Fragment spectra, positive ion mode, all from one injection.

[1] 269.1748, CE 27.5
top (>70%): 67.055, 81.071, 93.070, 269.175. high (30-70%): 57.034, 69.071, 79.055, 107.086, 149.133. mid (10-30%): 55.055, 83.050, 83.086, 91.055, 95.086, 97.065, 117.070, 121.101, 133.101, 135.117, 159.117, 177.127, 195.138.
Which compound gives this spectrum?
Composition C15H25O4+; not identified further.

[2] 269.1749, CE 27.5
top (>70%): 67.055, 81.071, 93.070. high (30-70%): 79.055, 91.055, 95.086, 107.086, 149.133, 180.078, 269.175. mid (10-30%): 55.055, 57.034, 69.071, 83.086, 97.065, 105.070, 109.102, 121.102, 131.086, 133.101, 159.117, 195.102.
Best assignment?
Composition C15H25O4+; not identified further.

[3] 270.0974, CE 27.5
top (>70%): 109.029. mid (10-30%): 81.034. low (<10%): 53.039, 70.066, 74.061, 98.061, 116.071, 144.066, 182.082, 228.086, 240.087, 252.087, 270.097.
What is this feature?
Composition C12H16NO6+; not identified further.

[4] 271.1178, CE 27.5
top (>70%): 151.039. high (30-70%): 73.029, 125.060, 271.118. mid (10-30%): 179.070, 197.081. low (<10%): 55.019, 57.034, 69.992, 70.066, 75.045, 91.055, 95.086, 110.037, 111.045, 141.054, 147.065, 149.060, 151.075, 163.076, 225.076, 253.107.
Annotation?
C13H19O6+; most likely C13H18O6 as [M+H]+. No structure assigned.
Structure candidates for C13H18O6 [M+H]+, most likely first: COc1cc(C(=O)CCOCC(O)CO)ccc1O (in silico): 0.18; other: 0.82

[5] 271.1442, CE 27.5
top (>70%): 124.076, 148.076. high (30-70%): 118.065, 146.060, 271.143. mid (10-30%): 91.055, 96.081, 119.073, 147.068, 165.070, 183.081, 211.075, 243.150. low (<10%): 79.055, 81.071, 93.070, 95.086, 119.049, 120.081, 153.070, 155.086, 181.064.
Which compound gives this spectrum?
Composition C16H19N2O2+; not identified further.

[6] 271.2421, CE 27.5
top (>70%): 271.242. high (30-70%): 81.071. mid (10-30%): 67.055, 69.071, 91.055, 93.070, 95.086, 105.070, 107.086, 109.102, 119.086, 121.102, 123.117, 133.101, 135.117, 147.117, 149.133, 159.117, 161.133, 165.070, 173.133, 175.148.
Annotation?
Composition C20H31+; not identified further.

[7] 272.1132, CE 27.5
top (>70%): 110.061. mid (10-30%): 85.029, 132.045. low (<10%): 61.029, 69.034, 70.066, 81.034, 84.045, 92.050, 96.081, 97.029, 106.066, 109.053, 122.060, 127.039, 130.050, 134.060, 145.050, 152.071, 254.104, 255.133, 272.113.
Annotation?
C12H18NO6+; most likely C12H17NO6 as [M+H]+. No structure assigned.
Structure candidates for C12H17NO6 [M+H]+, most likely first: 2-(2-aminophenoxy)-6-(hydroxymethyl)oxane-3,4,5-triol, Nc1ccccc1OC1OC(CO)C(O)C(O)C1O: 0.48; P-aminophenyl-alpha-galactopyranoside, Nc1ccc(OC2OC(CO)C(O)C(O)C2O)cc1: 0.11; other: 0.41

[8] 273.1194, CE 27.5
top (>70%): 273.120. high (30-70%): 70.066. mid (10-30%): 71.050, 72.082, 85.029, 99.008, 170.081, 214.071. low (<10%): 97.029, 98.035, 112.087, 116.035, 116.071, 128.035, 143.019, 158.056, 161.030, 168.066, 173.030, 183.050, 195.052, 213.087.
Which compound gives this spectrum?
C10H17N4O5+; most likely C10H16N4O5 as [M+H]+. No structure assigned.

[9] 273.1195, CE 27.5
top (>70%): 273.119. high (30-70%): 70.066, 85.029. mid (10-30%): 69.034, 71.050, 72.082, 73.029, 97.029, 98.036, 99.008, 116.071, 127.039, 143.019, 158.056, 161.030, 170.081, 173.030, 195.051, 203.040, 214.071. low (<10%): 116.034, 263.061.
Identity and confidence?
C10H17N4O5+; most likely C10H16N4O5 as [M+H]+. No structure assigned.

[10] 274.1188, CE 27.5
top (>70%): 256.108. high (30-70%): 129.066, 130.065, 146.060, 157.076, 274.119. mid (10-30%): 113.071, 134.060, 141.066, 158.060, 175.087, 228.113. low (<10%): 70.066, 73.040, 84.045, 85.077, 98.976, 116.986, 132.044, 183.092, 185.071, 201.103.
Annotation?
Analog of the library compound (CC(C)CC1NC(=O)C2CC3(O)c4ccccc4NC3N2C1=O); mass difference -42.0470, -C3H6. Formula C14H15N3O3, [M+H]+. The link is tentative.

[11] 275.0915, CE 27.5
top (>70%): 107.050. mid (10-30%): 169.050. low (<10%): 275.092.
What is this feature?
C15H14O5, seen as [M+H]+; assigned to phloretin, O=C(CCc1ccc(O)cc1)c1c(O)cc(O)cc1O.
Structure candidates for C15H14O5 [M+H]+, most likely first: phloretin, O=C(CCc1ccc(O)cc1)c1c(O)cc(O)cc1O: 0.93; other: 0.07

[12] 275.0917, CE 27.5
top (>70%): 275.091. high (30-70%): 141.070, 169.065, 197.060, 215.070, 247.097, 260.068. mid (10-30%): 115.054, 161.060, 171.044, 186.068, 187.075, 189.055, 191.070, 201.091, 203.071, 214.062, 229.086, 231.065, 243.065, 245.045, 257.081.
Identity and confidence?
Formula C15H14O5 ([M+H]+), rings plus double bonds: 9. No structure assigned.

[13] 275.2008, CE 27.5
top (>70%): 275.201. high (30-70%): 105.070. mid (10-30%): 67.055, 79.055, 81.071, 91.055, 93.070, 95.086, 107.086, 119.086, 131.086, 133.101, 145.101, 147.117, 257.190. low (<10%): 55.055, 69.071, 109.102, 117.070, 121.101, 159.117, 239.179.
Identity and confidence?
Composition C18H27O2+; not identified further.

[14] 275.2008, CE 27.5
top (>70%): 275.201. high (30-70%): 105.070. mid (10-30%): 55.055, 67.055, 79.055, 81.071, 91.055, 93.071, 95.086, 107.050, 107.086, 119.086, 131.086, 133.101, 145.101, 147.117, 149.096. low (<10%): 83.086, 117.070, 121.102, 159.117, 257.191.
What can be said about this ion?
Composition C18H27O2+; not identified further.

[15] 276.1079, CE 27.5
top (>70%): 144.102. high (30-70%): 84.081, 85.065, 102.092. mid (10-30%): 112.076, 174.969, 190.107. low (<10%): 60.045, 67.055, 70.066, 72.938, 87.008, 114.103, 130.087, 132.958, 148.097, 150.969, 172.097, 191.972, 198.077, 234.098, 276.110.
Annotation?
Composition C11H18NO7+; not identified further.

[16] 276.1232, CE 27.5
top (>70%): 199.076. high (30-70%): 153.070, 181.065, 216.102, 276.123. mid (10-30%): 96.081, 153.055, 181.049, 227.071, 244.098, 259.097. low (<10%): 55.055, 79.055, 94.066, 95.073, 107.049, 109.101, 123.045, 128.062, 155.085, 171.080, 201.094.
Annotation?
Composition C15H18NO4+; not identified further.

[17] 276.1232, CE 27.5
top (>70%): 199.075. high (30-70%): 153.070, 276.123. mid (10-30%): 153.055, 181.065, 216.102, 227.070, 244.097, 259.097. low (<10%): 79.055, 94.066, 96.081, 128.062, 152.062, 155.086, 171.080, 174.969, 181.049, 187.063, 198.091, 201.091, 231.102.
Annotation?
Composition C15H18NO4+; not identified further.

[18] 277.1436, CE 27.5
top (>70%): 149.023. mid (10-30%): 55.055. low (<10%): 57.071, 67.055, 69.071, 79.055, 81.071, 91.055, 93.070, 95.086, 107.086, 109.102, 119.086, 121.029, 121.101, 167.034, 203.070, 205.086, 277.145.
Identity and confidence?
C16H21O4+; most likely C16H20O4 as [M+H]+. No structure assigned. Likely class: Benzene and substituted derivatives.

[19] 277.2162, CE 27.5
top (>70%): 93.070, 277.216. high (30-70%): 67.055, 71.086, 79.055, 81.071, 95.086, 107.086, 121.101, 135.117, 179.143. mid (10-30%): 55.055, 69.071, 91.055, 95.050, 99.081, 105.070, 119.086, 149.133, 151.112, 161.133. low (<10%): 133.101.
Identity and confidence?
Composition C18H29O2+; not identified further.

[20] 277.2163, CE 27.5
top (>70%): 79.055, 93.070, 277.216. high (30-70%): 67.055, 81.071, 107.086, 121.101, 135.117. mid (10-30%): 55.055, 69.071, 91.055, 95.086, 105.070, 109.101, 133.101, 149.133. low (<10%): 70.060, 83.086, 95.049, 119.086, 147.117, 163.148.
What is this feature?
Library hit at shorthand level: FA 18:3;O | C18H30O3 | [M+H-H2O]+.

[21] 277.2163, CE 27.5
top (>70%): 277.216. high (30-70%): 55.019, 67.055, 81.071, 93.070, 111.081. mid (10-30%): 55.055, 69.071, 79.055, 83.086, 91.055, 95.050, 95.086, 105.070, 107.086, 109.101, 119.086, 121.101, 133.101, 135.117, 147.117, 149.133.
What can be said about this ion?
Composition C18H29O2+; not identified further.

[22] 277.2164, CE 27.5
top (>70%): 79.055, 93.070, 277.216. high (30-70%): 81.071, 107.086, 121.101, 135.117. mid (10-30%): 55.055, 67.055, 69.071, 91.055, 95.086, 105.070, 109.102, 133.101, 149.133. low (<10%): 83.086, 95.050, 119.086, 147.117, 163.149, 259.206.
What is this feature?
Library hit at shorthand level: FA 18:3;O | C18H30O3 | [M+H-H2O]+.

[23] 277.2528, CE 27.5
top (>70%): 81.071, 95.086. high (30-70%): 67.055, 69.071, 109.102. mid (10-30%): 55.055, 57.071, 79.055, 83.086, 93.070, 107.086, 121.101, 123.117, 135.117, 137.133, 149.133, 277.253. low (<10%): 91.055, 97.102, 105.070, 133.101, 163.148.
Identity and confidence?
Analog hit: FA 18:2;O | [M+H-H2O]+ | delta -1.9793 | +CH2 -O. Ion formula C19H33O+.

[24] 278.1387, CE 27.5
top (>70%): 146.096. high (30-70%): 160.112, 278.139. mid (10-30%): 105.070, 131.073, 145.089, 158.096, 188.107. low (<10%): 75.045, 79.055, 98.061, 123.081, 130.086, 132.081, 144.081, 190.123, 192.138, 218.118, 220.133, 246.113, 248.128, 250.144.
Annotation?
Composition C15H20NO4+; not identified further.

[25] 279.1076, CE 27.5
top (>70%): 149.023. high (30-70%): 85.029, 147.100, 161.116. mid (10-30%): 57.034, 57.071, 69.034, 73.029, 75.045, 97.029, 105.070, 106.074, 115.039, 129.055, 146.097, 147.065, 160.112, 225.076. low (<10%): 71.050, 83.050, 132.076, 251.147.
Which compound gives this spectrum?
Composition C11H19O8+; not identified further.

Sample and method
Species named by the depositors: Macadamia ternifolia
Acquired on: Q Exactive
Dataset: Reference metabolome of Macadamia ternifolia, several tissues, redundant spectra removed
